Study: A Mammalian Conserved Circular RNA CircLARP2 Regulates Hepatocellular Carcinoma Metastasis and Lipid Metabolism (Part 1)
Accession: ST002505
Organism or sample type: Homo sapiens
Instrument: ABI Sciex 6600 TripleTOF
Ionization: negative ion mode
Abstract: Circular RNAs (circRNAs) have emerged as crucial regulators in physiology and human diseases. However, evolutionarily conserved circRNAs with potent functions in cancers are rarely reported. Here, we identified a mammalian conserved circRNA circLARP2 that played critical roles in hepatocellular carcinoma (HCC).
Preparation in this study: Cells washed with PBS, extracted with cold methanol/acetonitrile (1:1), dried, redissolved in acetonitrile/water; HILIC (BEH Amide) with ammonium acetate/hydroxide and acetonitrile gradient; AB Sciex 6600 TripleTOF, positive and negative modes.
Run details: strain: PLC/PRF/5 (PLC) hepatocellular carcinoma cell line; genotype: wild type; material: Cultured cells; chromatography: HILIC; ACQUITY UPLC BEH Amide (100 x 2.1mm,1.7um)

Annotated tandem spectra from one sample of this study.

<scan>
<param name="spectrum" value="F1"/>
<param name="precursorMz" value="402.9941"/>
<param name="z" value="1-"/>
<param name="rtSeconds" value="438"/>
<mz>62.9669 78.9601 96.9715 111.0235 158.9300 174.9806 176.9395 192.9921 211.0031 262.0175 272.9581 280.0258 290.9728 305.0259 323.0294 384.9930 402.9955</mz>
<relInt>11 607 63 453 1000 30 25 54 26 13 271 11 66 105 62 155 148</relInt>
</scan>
Level 2: Uridine 5'-diphosphate | C9H14N2O12P2 | [M-H]- | O=c1ccn(C2OC(COP(=O)(O)OP(=O)(O)O)C(O)C2O)c(=O)[nH]1.
Fragment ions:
78.9601 O3P- metaphosphate
174.9806 C5H4O5P-
272.9581 C5H7O9P2-
323.0294 C9H12N2O9P- from *OP(=O)(O)OCC1OC(n2ccc(=O)[nH]c2=O)C(O)C1O
402.9955 C9H13N2O12P2- precursor

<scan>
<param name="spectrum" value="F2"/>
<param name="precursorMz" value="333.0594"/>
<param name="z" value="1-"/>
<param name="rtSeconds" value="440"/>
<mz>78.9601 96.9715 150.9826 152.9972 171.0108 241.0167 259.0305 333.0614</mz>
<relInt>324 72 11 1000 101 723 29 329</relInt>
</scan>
C9H18O11P-; most likely C9H19O11P as [M-H]-. No structure assigned. (p = 1.00).
Candidates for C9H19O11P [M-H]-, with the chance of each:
Glycerylphosphoinositol, O=P(O)(OCC(O)CO)OC1C(O)C(O)C(O)C(O)C1O (49%)
O=P(O)(OCC(O)CO)OC1OC(CO)C(O)C(O)C1O (7%)
O=P(O)(OC(CO)CO)OC1C(O)C(O)C(O)C(O)C1O (in silico) (3%)
not listed (41%)
Fragment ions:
78.9601 O3P-
152.9972 C3H6O5P-
333.0614 C9H18O11P- precursor

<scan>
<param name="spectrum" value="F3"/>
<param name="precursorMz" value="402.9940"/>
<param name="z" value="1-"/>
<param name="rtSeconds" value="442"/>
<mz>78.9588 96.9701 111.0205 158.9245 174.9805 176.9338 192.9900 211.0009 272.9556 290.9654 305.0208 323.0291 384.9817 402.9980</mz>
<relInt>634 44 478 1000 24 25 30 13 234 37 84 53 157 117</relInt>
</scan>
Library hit: Uridine 5'-diphosphate; C9H14N2O12P2; [M-H]-; O=c1ccn(C2OC(COP(=O)(O)OP(=O)(O)O)C(O)C2O)c(=O)[nH]1. Isomers are not excluded.
Fragment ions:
78.9588 O3P- metaphosphate
96.9701 H2O4P- dihydrogen phosphate
174.9805 C5H4O5P-
192.9900 C5H6O6P-
305.0208 C9H10N2O8P- from *P(=O)(O)OCC1OC(n2ccc(=O)[nH]c2=O)C(O)C1O
323.0291 C9H12N2O9P- from *OP(=O)(O)OCC1OC(n2ccc(=O)[nH]c2=O)C(O)C1O
384.9817 C9H11N2O11P2- loss of H2O
402.9980 C9H13N2O12P2- precursor

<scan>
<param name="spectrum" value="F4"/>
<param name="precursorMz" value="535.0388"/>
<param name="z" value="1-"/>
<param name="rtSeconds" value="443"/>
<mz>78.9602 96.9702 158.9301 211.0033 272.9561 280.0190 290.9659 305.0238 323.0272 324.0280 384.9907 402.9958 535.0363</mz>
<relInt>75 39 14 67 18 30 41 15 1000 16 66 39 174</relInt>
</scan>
C14H21N2O16P2-; most likely C14H22N2O16P2 as [M-H]-. No structure assigned. Class: Pyrimidine nucleotides. (p = 1.00).
Candidates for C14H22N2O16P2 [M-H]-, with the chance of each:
UDP-xylose, O=c1nc(O)ccn1C1OC(COP(=O)(O)OP(=O)(O)OC2OCC(O)C(O)C2O)C(O)C1O (30%)
O=c1ccn(C2OC(COP(=O)(O)OP(=O)(O)OC3OC(CO)C(O)C3O)C(O)C2O)c(=O)[nH]1 (21%)
Uridine 5'-(alpha-apio-furanosyl pyrophosphate), O=c1ccn(C2OC(COP(=O)(O)OP(=O)(O)OC3OCC(O)(CO)C3O)C(O)C2O)c(=O)[nH]1 (7%)
O=c1ccn(C2OC(COP(=O)(O)OP(=O)(O)OCC3OC(O)C(O)C3O)C(O)C2O)c(=O)[nH]1 (3%)
not listed (39%)
Fragment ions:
78.9602 O3P-
535.0363 C14H21N2O16P2- precursor

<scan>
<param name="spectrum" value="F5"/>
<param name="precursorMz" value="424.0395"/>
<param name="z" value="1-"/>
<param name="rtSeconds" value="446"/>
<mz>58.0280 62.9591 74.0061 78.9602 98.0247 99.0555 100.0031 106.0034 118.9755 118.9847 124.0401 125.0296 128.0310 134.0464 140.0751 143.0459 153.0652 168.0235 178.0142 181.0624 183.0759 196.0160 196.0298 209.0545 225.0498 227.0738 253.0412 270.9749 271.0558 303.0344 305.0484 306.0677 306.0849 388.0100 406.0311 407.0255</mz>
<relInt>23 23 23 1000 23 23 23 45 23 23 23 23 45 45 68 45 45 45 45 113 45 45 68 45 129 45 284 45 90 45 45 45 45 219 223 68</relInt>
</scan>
Best formula C15H10ClF2N7O4 as [M-H]-; not identified further.
Fragment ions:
78.9602 CClO2-
106.0034 C4N3O-
209.0545 C10H7F2N2O-
303.0344 C13H5F2N4O3-
305.0484 C13H7F2N4O3-
406.0311 C15H7ClF2N7O3- loss of H2O

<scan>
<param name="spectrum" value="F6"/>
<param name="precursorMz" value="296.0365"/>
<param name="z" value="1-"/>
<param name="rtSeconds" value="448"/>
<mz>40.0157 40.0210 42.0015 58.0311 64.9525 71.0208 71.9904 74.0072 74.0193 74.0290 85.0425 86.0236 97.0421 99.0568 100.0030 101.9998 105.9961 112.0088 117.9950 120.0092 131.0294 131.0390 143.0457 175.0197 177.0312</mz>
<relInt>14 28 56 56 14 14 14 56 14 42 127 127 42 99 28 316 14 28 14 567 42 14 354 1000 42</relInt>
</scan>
Formula C8H15N3O5S2, ion [M-H]-. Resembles Cystinylglycine (NC(CSSCC(N)C(=O)NCC(=O)O)C(=O)O) but not peak for peak; possibly an isomer.
Fragment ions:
74.0072 C2H4NS-
86.0236 C3H4NO2-
97.0421 C4H5N2O-
100.0030 C3H2NO3-
143.0457 C5H7N2O3-
175.0197 C5H7N2O3S-
177.0312 C8H5N2O3-

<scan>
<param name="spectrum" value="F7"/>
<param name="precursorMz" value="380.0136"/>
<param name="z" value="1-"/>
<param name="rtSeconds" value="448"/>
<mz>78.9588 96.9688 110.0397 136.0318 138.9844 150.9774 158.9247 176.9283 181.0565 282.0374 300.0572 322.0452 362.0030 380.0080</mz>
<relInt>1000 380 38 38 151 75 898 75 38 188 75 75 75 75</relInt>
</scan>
C8H16NO12P2-; most likely C8H17NO12P2 as [M-H]-. No structure assigned. (p = 0.94).
Candidates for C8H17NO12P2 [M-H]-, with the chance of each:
CC(=O)NC1C(O)OC(COP(=O)(O)OP(=O)(O)O)C(O)C1O (in silico) (14%)
CC(=O)NC1C(OP(=O)(O)OP(=O)(O)O)OC(CO)C(O)C1O (13%)
N-acetyl-glucosamine 1,6-bisphosphate, CC(=O)NC1C(OP(=O)(O)O)OC(COP(=O)(O)O)C(O)C1O (4%)
CC(=O)NC(C=O)C(OP(=O)(O)OP(=O)(O)O)C(O)C(O)CO (4%)
not listed (65%)
Fragment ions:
78.9588 O3P-
96.9688 H2O4P-
282.0374 C8H13NO8P- loss of H3PO4
362.0030 C8H14NO11P2- loss of H2O

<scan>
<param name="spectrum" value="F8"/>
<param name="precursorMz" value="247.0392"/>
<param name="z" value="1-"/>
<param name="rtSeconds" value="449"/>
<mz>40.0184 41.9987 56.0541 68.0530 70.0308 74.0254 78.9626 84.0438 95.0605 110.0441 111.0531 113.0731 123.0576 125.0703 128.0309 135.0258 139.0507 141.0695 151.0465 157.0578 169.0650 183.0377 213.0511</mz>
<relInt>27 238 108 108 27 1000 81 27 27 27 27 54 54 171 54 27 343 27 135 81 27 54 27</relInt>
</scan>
C8H11N2O5S-; most likely C8H12N2O5S as [M-H]-. No structure assigned. (p = 0.99).
Fragment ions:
41.9987 CNO-
74.0254 C2H4NO2-
113.0731 C5H9N2O-
123.0576 C6H7N2O-
139.0507 C6H7N2O2-

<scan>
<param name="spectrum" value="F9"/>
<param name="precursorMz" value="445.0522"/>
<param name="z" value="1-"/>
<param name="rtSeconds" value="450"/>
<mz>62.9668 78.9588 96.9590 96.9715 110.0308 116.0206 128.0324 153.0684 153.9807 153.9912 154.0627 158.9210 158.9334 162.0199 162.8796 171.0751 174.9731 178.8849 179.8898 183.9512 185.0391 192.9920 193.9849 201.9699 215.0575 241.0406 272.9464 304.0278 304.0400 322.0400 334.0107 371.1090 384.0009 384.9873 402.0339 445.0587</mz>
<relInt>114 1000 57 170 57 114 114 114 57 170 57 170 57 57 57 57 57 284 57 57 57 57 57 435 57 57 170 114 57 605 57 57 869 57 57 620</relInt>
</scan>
Level 3: C11H20N4O11P2 | [M-H]- | Cdp-ethanolamine or isomer | NCCOP(=O)(O)OP(=O)(O)OCC1OC(n2ccc(N)nc2=O)C(O)C1O.
Fragment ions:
78.9588 O3P-
384.0009 C9H12N3O10P2- loss of C2H7NO

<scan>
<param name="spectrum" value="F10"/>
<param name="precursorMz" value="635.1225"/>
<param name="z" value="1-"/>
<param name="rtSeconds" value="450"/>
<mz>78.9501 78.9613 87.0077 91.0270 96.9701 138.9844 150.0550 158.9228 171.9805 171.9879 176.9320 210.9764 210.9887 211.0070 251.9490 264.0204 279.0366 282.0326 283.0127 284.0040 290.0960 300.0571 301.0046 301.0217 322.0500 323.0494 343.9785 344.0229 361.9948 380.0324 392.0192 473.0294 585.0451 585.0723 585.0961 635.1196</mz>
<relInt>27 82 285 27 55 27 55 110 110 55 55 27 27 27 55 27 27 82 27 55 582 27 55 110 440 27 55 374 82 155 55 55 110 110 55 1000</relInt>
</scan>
Composition C20H29N4NaO16P-; not identified further. This ion alone may not settle the call. (p = 0.98).
Fragment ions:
91.0270 C3H4N2Na-
96.9701 H2O4P-
171.9805 C5H3NO4P-
635.1196 C20H29N4NaO16P- precursor

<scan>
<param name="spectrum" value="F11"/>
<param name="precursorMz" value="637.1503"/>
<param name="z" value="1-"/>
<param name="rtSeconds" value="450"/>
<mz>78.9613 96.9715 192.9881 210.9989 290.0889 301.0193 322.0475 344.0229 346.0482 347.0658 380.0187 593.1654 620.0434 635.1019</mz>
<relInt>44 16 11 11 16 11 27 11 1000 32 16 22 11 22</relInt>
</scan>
C21H30N6O15P-; most likely C21H31N6O15P as [M-H]-. No structure assigned. (p = 0.95).
Candidates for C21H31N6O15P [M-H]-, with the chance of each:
CC(=O)NC1C(O)CC(OP(=O)(O)OCC2OC(n3cnc4c(N)ncnc43)C(O)C2O)(C(=O)O)OC1C(O)C(O)CO (in silico) (17%)
not listed (83%)

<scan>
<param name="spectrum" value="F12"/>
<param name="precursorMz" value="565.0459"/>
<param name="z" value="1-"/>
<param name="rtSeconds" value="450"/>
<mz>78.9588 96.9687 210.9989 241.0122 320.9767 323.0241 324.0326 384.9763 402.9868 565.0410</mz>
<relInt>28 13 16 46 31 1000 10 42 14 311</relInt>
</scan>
C15H24N2O17P2, seen as [M-H]-. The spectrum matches Uridine diphosphate glucose, O=c1ccn(C2OC(COP(=O)(O)OP(=O)(O)OC3OC(CO)C(O)C(O)C3O)C(O)C2O)c(=O)[nH]1 (MSI level 2). Isomers are not excluded.
Fragment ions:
78.9588 O3P-
96.9687 H2O4P-
565.0410 C15H23N2O17P2- precursor

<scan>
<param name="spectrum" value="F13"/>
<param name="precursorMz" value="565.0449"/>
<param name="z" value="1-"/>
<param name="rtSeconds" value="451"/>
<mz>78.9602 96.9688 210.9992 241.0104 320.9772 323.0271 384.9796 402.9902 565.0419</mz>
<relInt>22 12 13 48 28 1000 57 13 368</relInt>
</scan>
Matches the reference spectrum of Uridine diphosphate glucose. Formula C15H24N2O17P2, ion [M-H]-, structure O1C(CO)C(O)C(O)C(O)C1OP(=O)(O)OP(=O)(O)OCC1OC(n2ccc(=O)[nH]c2=O)C(O)C1O. Regioisomers cannot be ruled out by MS2.
Fragment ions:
78.9602 O3P-
96.9688 H2O4P-
565.0419 C15H23N2O17P2- precursor

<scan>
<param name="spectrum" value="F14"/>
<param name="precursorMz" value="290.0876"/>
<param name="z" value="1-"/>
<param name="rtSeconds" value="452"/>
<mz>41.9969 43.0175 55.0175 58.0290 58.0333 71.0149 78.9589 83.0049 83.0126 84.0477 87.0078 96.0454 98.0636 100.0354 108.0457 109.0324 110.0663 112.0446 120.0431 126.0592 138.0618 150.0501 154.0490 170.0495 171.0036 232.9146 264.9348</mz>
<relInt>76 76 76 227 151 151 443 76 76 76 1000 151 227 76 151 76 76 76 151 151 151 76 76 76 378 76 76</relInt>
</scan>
C11H16NO8-; most likely C11H17NO8 as [M-H]-. No structure assigned. (p = 0.95).
Candidates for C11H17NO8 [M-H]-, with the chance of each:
5-N-Acetyl-2-deoxy-2,3-didehydro-neuraminic acid, CC(=O)NC1C(O)C=C(C(=O)O)OC1C(O)C(O)CO (33%)
N-acetyl-2,7-anhydro-alpha-neuraminic acid, CC(=O)NC1C(O)CC2(C(=O)O)OC(C(O)CO)C1O2 (16%)
COC1(C(=O)O)CC(O)C(NC(C)=O)C(C(O)C=O)O1 (8%)
C=C(OC1C(O)C(CO)OC(O)C1NC(C)=O)C(=O)O (6%)
not listed (37%)
Fragment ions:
41.9969 CNO-
43.0175 C2H3O-
55.0175 C3H3O-
58.0290 C2H4NO-
71.0149 C3H3O2-
83.0126 C4H3O2-
87.0078 C3H3O3-
96.0454 C5H6NO-
108.0457 C6H6NO-

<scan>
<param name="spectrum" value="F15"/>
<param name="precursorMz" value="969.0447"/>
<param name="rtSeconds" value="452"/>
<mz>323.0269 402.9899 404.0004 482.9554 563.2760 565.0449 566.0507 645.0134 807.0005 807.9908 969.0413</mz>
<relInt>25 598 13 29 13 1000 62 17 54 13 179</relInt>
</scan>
Not annotated.

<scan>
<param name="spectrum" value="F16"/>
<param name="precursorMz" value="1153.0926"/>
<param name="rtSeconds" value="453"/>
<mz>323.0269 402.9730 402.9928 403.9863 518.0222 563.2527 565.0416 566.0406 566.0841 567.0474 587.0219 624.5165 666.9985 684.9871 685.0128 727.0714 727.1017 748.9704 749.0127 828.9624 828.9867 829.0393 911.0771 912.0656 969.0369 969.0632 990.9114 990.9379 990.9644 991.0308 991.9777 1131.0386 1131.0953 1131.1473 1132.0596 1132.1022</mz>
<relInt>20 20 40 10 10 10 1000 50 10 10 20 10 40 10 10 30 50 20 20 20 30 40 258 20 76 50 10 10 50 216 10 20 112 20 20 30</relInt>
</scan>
No annotation.

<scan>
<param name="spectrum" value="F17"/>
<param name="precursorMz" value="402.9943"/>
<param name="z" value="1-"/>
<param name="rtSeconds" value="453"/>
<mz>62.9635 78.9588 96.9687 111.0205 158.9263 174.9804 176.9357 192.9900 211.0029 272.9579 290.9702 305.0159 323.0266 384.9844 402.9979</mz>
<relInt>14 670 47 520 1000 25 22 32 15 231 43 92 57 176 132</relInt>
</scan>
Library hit: Uridine 5'-diphosphate; C9H14N2O12P2; [M-H]-; O=c1ccn(C2OC(COP(=O)(O)OP(=O)(O)O)C(O)C2O)c(=O)[nH]1. May be an in-source fragment of F15.
Fragment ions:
78.9588 O3P- metaphosphate
96.9687 H2O4P- dihydrogen phosphate
174.9804 C5H4O5P-
192.9900 C5H6O6P-
305.0159 C9H10N2O8P- from *P(=O)(O)OCC1OC(n2ccc(=O)[nH]c2=O)C(O)C1O
323.0266 C9H12N2O9P- from *OP(=O)(O)OCC1OC(n2ccc(=O)[nH]c2=O)C(O)C1O
384.9844 C9H11N2O11P2- loss of H2O
402.9979 C9H13N2O12P2- precursor

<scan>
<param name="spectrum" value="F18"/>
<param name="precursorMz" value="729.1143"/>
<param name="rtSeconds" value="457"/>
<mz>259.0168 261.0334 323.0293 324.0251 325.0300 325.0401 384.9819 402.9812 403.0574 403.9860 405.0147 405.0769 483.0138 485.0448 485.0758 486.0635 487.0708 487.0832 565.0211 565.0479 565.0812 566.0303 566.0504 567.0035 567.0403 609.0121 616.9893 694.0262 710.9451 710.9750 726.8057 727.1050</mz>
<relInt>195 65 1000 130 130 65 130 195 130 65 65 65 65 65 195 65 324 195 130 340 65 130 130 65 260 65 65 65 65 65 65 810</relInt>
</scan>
No annotation.
